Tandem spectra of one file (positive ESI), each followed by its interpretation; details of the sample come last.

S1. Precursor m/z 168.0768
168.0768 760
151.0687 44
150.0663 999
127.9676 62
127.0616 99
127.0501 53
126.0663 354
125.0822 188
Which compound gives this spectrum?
Ion C7H10N3O2+, likely [M+H]+ of C7H9N3O2; structure open. Estimated probability 0.96. Observed at 7.4 min.
Peaks: 126.0663 C5H8N3O+; 127.0501 C5H7N2O2+; 150.0663 C7H8N3O+; 168.0768 C7H10N3O2+ (precursor)
Chance of each structure for C7H9N3O2 [M+H]+: N-(6-methoxypyrimidin-4-yl)acetamide, COc1cc(NC(C)=O)ncn1: 0.06; CC(=O)c1c(N)nc(C)[nH]c1=O (in silico): 0.04; N-(2-methyl-6-oxo-1H-pyrimidin-4-yl)acetamide, CC(=O)Nc1cc(=O)[nH]c(C)n1 (in silico): 0.03; not listed: 0.87

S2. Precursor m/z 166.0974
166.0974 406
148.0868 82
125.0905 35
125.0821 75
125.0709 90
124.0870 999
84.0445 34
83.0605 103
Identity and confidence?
The ion is C8H12N3O+. Estimated probability 0.99. Observed at 7.9 min.
Peaks: 83.0605 C4H7N2+; 124.0870 C6H10N3+; 125.0709 C6H9N2O+; 148.0868 C8H10N3+; 166.0974 C8H12N3O+ (precursor)

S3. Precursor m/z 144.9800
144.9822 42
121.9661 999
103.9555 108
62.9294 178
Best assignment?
No confident match or formula. Observed at 8.1 min.

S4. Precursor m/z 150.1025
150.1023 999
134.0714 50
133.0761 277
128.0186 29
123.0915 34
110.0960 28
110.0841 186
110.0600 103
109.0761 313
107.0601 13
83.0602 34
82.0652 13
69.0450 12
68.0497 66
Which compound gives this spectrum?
The ion is C8H12N3+. Estimated probability 1.00. Observed at 8.1 min.
Peaks: 68.0497 C4H6N+; 82.0652 C5H8N+; 83.0602 C4H7N2+; 107.0601 C6H7N2+; 109.0761 C6H9N2+; 110.0960 C7H12N+; 123.0915 C7H11N2+; 133.0761 C8H9N2+; 134.0714 C7H8N3+; 150.1023 C8H12N3+ (precursor)

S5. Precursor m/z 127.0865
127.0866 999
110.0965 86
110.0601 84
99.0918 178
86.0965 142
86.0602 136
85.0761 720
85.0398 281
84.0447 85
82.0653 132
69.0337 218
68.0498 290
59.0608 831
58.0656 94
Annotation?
The ion is C6H11N2O+. Estimated probability 1.00. Observed at 7.7 min.
Peaks: 58.0656 C3H8N+; 59.0608 C2H7N2+; 68.0498 C4H6N+; 69.0337 C4H5O+; 82.0653 C5H8N+; 84.0447 C4H6NO+; 85.0398 C3H5N2O+; 85.0761 C4H9N2+; 86.0602 C4H8NO+; 99.0918 C5H11N2+; 110.0601 C6H8NO+; 127.0866 C6H11N2O+ (precursor)

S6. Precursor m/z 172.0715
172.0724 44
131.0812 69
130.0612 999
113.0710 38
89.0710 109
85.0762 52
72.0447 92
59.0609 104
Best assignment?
Ion C6H10N3O3+, likely [M+H]+ of C6H9N3O3; structure open. Estimated probability 0.98. Observed at 7.8 min.
Peaks: 59.0609 C2H7N2+; 72.0447 C3H6NO+; 85.0762 C4H9N2+; 89.0710 C3H9N2O+; 130.0612 C4H8N3O2+; 172.0724 C6H10N3O3+ (precursor)
Chance of each structure for C6H9N3O3 [M+H]+: CC(=O)NC1CNC(=O)NC1=O (in silico): 0.09; N-(4-methyl-2,5-dioxoimidazolidin-4-yl)acetamide, CC(=O)NC1(C)NC(=O)NC1=O: 0.08; N-[(2,5-dioxoimidazolidin-4-yl)methyl]acetamide, CC(=O)NCC1NC(=O)NC1=O: 0.07; N-(3-methyl-2,5-dioxoimidazolidin-4-yl)acetamide, CC(=O)NC1C(=O)NC(=O)N1C: 0.05; not listed: 0.71

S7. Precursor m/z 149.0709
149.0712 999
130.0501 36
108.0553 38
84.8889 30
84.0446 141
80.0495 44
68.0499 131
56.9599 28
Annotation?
The ion is C8H9N2O+. Estimated probability 0.96. Observed at 7.2 min.
Peaks: 68.0499 C4H6N+; 80.0495 C5H6N+; 84.0446 C4H6NO+; 149.0712 C8H9N2O+ (precursor)

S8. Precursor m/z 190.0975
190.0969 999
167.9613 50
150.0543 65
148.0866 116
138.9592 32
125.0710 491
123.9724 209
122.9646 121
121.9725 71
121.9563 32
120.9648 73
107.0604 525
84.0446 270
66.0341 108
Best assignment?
The ion is C10H12N3O+. Possibly formed in the source. Estimated probability 1.00. Observed at 7.4 min.
Peaks: 66.0341 C4H4N+; 84.0446 C4H6NO+; 107.0604 C6H7N2+; 125.0710 C6H9N2O+; 148.0866 C8H10N3+; 190.0969 C10H12N3O+ (precursor)

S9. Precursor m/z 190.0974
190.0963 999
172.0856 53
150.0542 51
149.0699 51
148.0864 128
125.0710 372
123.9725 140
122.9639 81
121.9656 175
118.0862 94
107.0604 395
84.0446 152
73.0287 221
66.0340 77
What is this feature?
The ion is C10H12N3O+. Estimated probability 0.99. Observed at 7.5 min.
Peaks: 66.0340 C4H4N+; 84.0446 C4H6NO+; 107.0604 C6H7N2+; 125.0710 C6H9N2O+; 148.0864 C8H10N3+; 190.0963 C10H12N3O+ (precursor)
Chance of each structure for C10H11N3O [M+H]+: Cc1cc(C)n2c(=O)cc(C)nc2n1 (in silico): 0.12; not listed: 0.88

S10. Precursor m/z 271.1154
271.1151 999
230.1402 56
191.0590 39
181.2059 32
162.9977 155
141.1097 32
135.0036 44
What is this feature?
No confident match or formula. Observed at 8.0 min.

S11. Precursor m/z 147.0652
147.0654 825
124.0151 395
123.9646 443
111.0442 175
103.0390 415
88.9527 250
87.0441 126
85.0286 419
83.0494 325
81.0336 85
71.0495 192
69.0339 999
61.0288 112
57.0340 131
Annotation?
The ion is C6H11O4+. Estimated probability 1.00. Observed at 9.5 min.
Peaks: 57.0340 C3H5O+; 61.0288 C2H5O2+; 69.0339 C4H5O+; 71.0495 C4H7O+; 81.0336 C5H5O+; 83.0494 C5H7O+; 85.0286 C4H5O2+; 87.0441 C4H7O2+; 103.0390 C4H7O3+; 111.0442 C6H7O2+; 147.0654 C6H11O4+ (precursor)
Chance of each structure: Isosorbide, OC1COC2C(O)COC12 as [M+H]+: 0.21; 1,5-anhydro-glucitol, OCC1OCC(O)C(O)C1O as [M+H-H2O]+: 0.08; Arabino-2-deoxyhexose, OCC1OC(O)CC(O)C1O as [M+H-H2O]+: 0.07; 2-[(1R)-1,2-dihydroxyethyl]oxolane-3,4-diol, OCC(O)C1OCC(O)C1O as [M+H-H2O]+: 0.05; 5-[(1R)-1,2-dihydroxyethyl]oxolane-2,4-diol, OCC(O)C1OC(O)CC1O as [M+H-H2O]+: 0.03; not listed: 0.56

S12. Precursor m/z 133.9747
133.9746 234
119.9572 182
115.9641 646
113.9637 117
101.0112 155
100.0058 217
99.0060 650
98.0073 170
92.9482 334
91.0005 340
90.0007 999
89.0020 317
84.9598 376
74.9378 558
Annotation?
Not annotated. Observed at 8.4 min.

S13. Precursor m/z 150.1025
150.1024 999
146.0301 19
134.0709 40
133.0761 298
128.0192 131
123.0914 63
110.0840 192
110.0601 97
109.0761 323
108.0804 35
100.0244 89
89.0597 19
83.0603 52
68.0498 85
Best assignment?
The ion is C8H12N3+. Estimated probability 0.99. Observed at 7.6 min.
Peaks: 68.0498 C4H6N+; 83.0603 C4H7N2+; 108.0804 C7H10N+; 109.0761 C6H9N2+; 123.0914 C7H11N2+; 133.0761 C8H9N2+; 134.0709 C7H8N3+; 150.1024 C8H12N3+ (precursor)

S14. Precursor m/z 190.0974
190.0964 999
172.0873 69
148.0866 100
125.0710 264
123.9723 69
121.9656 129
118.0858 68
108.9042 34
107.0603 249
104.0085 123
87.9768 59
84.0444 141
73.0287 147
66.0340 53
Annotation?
The ion is C10H12N3O+. Estimated probability 0.99. Observed at 7.7 min.
Peaks: 66.0340 C4H4N+; 84.0444 C4H6NO+; 107.0603 C6H7N2+; 125.0710 C6H9N2O+; 148.0866 C8H10N3+; 172.0873 C10H10N3+; 190.0964 C10H12N3O+ (precursor)
Chance of each structure for C10H11N3O [M+H]+: Cc1cc(C)n2c(=O)cc(C)nc2n1 (in silico): 0.12; not listed: 0.88

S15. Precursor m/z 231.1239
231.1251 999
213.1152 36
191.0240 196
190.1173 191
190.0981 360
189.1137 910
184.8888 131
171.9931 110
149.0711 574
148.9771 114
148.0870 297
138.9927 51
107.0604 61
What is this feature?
The ion is C12H15N4O+. Estimated probability 0.99. Observed at 8.2 min.
Peaks: 107.0604 C6H7N2+; 148.0870 C8H10N3+; 149.0711 C8H9N2O+; 189.1137 C10H13N4+; 190.0981 C10H12N3O+; 231.1251 C12H15N4O+ (precursor)

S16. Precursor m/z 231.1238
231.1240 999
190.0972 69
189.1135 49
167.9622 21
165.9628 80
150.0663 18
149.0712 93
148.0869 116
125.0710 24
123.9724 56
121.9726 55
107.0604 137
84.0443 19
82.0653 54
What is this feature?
The ion is C12H15N4O+. Estimated probability 0.97. Observed at 7.3 min.
Peaks: 82.0653 C5H8N+; 84.0443 C4H6NO+; 107.0604 C6H7N2+; 125.0710 C6H9N2O+; 148.0869 C8H10N3+; 149.0712 C8H9N2O+; 150.0663 C7H8N3O+; 189.1135 C10H13N4+; 190.0972 C10H12N3O+; 231.1240 C12H15N4O+ (precursor)

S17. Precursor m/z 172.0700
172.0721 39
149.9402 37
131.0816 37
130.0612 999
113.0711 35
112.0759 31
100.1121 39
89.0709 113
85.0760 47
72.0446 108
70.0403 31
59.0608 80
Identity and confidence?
Ion C6H10N3O3+, likely [M+H]+ of C6H9N3O3; structure open. Estimated probability 0.90. Observed at 7.6 min.
Peaks: 59.0608 C2H7N2+; 72.0446 C3H6NO+; 85.0760 C4H9N2+; 89.0709 C3H9N2O+; 130.0612 C4H8N3O2+; 172.0721 C6H10N3O3+ (precursor)

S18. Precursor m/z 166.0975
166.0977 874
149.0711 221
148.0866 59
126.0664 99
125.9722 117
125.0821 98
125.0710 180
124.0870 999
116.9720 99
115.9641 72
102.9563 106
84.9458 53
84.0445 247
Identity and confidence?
The ion is C8H12N3O+. Estimated probability 1.00. Observed at 7.5 min.
Peaks: 84.0445 C4H6NO+; 124.0870 C6H10N3+; 125.0710 C6H9N2O+; 126.0664 C5H8N3O+; 148.0866 C8H10N3+; 149.0711 C8H9N2O+; 166.0977 C8H12N3O+ (precursor)

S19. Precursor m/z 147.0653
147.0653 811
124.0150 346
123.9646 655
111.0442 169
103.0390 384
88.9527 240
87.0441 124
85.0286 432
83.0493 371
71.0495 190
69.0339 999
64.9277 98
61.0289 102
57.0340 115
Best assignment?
The ion is C6H11O4+. Estimated probability 1.00. Observed at 9.3 min.
Peaks: 57.0340 C3H5O+; 61.0289 C2H5O2+; 69.0339 C4H5O+; 71.0495 C4H7O+; 83.0493 C5H7O+; 85.0286 C4H5O2+; 87.0441 C4H7O2+; 103.0390 C4H7O3+; 111.0442 C6H7O2+; 147.0653 C6H11O4+ (precursor)
Chance of each structure: Isosorbide, OC1COC2C(O)COC12 as [M+H]+: 0.21; 1,5-anhydro-glucitol, OCC1OCC(O)C(O)C1O as [M+H-H2O]+: 0.08; Arabino-2-deoxyhexose, OCC1OC(O)CC(O)C1O as [M+H-H2O]+: 0.07; 2-[(1R)-1,2-dihydroxyethyl]oxolane-3,4-diol, OCC(O)C1OCC(O)C1O as [M+H-H2O]+: 0.05; 5-[(1R)-1,2-dihydroxyethyl]oxolane-2,4-diol, OCC(O)C1OC(O)CC1O as [M+H-H2O]+: 0.03; not listed: 0.56

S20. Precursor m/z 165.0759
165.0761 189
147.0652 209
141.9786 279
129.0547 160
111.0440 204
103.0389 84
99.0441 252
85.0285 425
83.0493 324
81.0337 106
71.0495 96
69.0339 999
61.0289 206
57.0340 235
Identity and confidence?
The ion is C6H13O5+. Class: Organooxygen compounds. Estimated probability 1.00. Observed at 9.3 min.
Peaks: 57.0340 C3H5O+; 61.0289 C2H5O2+; 69.0339 C4H5O+; 71.0495 C4H7O+; 81.0337 C5H5O+; 83.0493 C5H7O+; 85.0285 C4H5O2+; 99.0441 C5H7O2+; 103.0389 C4H7O3+; 111.0440 C6H7O2+; 129.0547 C6H9O3+; 147.0652 C6H11O4+; 165.0761 C6H13O5+ (precursor)
Chance of each structure: Mannitol, OCC(O)C(O)C(O)C(O)CO as [M+H-H2O]+: 0.30; 1,5-anhydro-glucitol, OCC1OCC(O)C(O)C1O as [M+H]+: 0.08; 2-(hydroxymethyl)pentane-1,2,3,4,5-pentol, OCC(O)C(O)C(O)(CO)CO as [M+H-H2O]+: 0.04; OCC(O)C(O)C(O)CC(O)O as [M+H-H2O]+ (in silico): 0.03; not listed: 0.55

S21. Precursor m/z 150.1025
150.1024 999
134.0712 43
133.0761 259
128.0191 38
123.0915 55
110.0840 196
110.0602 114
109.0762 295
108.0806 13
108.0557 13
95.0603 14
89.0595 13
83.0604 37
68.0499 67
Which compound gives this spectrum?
The ion is C8H12N3+. Estimated probability 1.00. Observed at 7.9 min.
Peaks: 68.0499 C4H6N+; 83.0604 C4H7N2+; 95.0603 C5H7N2+; 108.0557 C5H6N3+; 108.0806 C7H10N+; 109.0762 C6H9N2+; 123.0915 C7H11N2+; 133.0761 C8H9N2+; 134.0712 C7H8N3+; 150.1024 C8H12N3+ (precursor)

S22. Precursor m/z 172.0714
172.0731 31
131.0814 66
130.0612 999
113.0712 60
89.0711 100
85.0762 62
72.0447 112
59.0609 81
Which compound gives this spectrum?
Ion C6H10N3O3+, likely [M+H]+ of C6H9N3O3; structure open. Estimated probability 0.98. Observed at 8.0 min.
Peaks: 59.0609 C2H7N2+; 72.0447 C3H6NO+; 85.0762 C4H9N2+; 89.0711 C3H9N2O+; 113.0712 C5H9N2O+; 130.0612 C4H8N3O2+; 172.0731 C6H10N3O3+ (precursor)
Chance of each structure for C6H9N3O3 [M+H]+: CC(=O)NC1CNC(=O)NC1=O (in silico): 0.09; N-(4-methyl-2,5-dioxoimidazolidin-4-yl)acetamide, CC(=O)NC1(C)NC(=O)NC1=O: 0.08; N-[(2,5-dioxoimidazolidin-4-yl)methyl]acetamide, CC(=O)NCC1NC(=O)NC1=O: 0.07; N-(3-methyl-2,5-dioxoimidazolidin-4-yl)acetamide, CC(=O)NC1C(=O)NC(=O)N1C: 0.05; not listed: 0.71

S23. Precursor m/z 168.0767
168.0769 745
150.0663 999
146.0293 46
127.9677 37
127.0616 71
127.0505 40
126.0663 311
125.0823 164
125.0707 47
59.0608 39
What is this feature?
Ion C7H10N3O2+, likely [M+H]+ of C7H9N3O2; structure open. Estimated probability 0.96. Observed at 7.2 min.
Peaks: 125.0707 C6H9N2O+; 126.0663 C5H8N3O+; 150.0663 C7H8N3O+; 168.0769 C7H10N3O2+ (precursor)
Chance of each structure for C7H9N3O2 [M+H]+: N-(6-methoxypyrimidin-4-yl)acetamide, COc1cc(NC(C)=O)ncn1: 0.06; CC(=O)c1c(N)nc(C)[nH]c1=O (in silico): 0.04; N-(2-methyl-6-oxo-1H-pyrimidin-4-yl)acetamide, CC(=O)Nc1cc(=O)[nH]c(C)n1 (in silico): 0.03; not listed: 0.87

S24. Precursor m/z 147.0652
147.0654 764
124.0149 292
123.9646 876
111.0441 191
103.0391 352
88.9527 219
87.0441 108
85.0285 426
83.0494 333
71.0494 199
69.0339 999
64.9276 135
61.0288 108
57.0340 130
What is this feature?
The ion is C6H11O4+. Estimated probability 1.00. Observed at 9.1 min.
Peaks: 57.0340 C3H5O+; 61.0288 C2H5O2+; 69.0339 C4H5O+; 71.0494 C4H7O+; 83.0494 C5H7O+; 85.0285 C4H5O2+; 87.0441 C4H7O2+; 103.0391 C4H7O3+; 111.0441 C6H7O2+; 147.0654 C6H11O4+ (precursor)
Chance of each structure: Isosorbide, OC1COC2C(O)COC12 as [M+H]+: 0.21; 1,5-anhydro-glucitol, OCC1OCC(O)C(O)C1O as [M+H-H2O]+: 0.08; Arabino-2-deoxyhexose, OCC1OC(O)CC(O)C1O as [M+H-H2O]+: 0.07; 2-[(1R)-1,2-dihydroxyethyl]oxolane-3,4-diol, OCC(O)C1OCC(O)C1O as [M+H-H2O]+: 0.05; 5-[(1R)-1,2-dihydroxyethyl]oxolane-2,4-diol, OCC(O)C1OC(O)CC1O as [M+H-H2O]+: 0.03; not listed: 0.56

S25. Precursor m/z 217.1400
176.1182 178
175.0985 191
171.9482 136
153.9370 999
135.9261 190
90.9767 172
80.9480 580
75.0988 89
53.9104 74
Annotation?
Unknown. Observed at 7.7 min.

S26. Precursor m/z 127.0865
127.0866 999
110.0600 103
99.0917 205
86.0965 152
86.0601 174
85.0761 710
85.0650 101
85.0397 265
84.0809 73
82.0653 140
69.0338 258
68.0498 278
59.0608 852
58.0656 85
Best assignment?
Ion C6H11N2O+, likely [M+H]+ of C6H10N2O; structure open. Estimated probability 0.92. Observed at 7.9 min.
Peaks: 58.0656 C3H8N+; 59.0608 C2H7N2+; 68.0498 C4H6N+; 69.0338 C4H5O+; 82.0653 C5H8N+; 84.0809 C5H10N+; 85.0397 C3H5N2O+; 85.0650 C5H9O+; 85.0761 C4H9N2+; 86.0601 C4H8NO+; 99.0917 C5H11N2+; 110.0600 C6H8NO+; 127.0866 C6H11N2O+ (precursor)
Chance of each structure for C6H10N2O [M+H]+: 2,4-dimethyl-4,5-dihydro-1H-pyrimidin-6-one, CC1=NC(C)CC(=O)N1: 0.45; 2-methyl-1,4,5,6-tetrahydro-1,3-diazepin-7-one, CC1=NCCCC(=O)N1: 0.06; not listed: 0.49

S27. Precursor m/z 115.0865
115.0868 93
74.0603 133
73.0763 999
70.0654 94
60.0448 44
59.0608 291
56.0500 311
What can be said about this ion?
Ion C5H11N2O+, likely [M+H]+ of C5H10N2O; structure open. Estimated probability 0.90. Observed at 7.7 min.
Peaks: 56.0500 C3H6N+; 59.0608 C2H7N2+; 60.0448 C2H6NO+; 70.0654 C4H8N+; 73.0763 C3H9N2+; 74.0603 C3H8NO+; 115.0868 C5H11N2O+ (precursor)
Chance of each structure for C5H10N2O [M+H]+: N-(1-aminopropylidene)acetamide, CCC(N)=NC(C)=O: 0.05; N-ethanimidoyl-N-methylacetamide, CC(=N)N(C)C(C)=O: 0.05; not listed: 0.90

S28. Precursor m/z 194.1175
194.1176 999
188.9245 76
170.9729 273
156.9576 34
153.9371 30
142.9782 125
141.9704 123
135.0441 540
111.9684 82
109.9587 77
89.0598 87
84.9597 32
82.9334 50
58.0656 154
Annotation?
The ion is C11H16NO2+. Estimated probability 0.99. Observed at 8.5 min.
Peaks: 58.0656 C3H8N+; 135.0441 C8H7O2+; 194.1176 C11H16NO2+ (precursor)
Chance of each structure: 4-[2-(methylamino)propyl]benzoic acid, CNC(C)Cc1ccc(C(=O)O)cc1 as [M+H]+: 0.06; 3,4-Methylenedioxy-N-methylamphetamine (MDMA), CNC(C)Cc1ccc2c(c1)OCO2 as [M+H]+: 0.06; (4-carboxyphenyl)methyl-trimethylazanium, C[N+](C)(C)Cc1ccc(C(=O)O)cc1 as [M]+: 0.05; not listed: 0.83

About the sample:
Source given for the study: environmental samples
MS platform: Q Exactive
Preparation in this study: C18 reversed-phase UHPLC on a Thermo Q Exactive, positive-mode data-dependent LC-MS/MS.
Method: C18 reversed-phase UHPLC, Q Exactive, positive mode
Data set: EMP 500 Metabolomics
Keywords: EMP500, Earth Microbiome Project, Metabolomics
